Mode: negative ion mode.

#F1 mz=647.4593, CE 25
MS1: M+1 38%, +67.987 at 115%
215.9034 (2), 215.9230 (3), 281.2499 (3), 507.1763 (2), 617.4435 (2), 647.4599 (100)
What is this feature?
No annotation. Observed at 272 s.

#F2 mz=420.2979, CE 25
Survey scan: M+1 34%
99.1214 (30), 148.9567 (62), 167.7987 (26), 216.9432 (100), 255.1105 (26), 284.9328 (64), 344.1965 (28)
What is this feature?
Unknown. Observed at 275 s.

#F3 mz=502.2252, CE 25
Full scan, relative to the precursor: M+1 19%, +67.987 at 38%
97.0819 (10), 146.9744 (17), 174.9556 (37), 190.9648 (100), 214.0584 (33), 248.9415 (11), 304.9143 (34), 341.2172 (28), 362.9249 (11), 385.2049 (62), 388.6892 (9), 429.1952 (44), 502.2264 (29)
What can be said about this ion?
Unassigned. Observed at 276 s.

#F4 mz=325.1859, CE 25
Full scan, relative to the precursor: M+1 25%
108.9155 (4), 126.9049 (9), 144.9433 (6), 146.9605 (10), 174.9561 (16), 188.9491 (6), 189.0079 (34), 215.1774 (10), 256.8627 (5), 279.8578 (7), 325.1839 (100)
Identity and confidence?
Unassigned. Observed at 282 s.

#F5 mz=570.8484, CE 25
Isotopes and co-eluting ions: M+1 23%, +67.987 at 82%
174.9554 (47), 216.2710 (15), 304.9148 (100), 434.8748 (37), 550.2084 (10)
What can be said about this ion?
No confident match or formula. Observed at 292 s.

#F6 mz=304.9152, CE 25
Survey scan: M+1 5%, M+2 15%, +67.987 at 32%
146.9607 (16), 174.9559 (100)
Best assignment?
No confident match or formula. Observed at 299 s.

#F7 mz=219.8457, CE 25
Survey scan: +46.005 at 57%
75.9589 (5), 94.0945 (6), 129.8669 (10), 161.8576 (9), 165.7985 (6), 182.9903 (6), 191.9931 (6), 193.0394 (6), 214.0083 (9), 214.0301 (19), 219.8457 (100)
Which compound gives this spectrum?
No annotation. Observed at 300 s.

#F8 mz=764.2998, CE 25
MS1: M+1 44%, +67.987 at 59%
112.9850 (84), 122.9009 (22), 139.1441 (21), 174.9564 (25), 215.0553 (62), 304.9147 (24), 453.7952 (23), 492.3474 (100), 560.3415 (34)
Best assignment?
No annotation. Observed at 300 s.

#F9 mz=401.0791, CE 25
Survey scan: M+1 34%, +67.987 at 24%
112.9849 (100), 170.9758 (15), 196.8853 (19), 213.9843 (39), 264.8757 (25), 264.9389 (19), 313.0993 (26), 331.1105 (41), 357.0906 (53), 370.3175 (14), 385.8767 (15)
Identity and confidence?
No annotation. Observed at 311 s.

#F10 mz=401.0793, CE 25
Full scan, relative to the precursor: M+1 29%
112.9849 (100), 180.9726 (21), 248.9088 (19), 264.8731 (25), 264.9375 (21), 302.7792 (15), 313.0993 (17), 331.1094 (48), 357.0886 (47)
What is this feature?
Not annotated. Observed at 330 s.

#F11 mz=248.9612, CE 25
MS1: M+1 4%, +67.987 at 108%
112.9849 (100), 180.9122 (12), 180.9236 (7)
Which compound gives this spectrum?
No confident match or formula. Observed at 343 s.

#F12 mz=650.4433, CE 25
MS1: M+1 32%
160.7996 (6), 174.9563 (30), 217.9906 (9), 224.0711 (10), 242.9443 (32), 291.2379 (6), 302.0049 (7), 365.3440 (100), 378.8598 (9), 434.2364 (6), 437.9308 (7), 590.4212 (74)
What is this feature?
Level 3: LPC 24:1 | C32H64NO7P | [M+HCOO]-. Observed at 353 s.
Fragment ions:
  m/z 590.4212 C31H61NO7P- (C2H4O2 lost)
  m/z 365.3440 C24H45O2-

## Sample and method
Organism or sample type: Homo sapiens
Instrument: ABI Sciex 6600 TripleTOF
Preparation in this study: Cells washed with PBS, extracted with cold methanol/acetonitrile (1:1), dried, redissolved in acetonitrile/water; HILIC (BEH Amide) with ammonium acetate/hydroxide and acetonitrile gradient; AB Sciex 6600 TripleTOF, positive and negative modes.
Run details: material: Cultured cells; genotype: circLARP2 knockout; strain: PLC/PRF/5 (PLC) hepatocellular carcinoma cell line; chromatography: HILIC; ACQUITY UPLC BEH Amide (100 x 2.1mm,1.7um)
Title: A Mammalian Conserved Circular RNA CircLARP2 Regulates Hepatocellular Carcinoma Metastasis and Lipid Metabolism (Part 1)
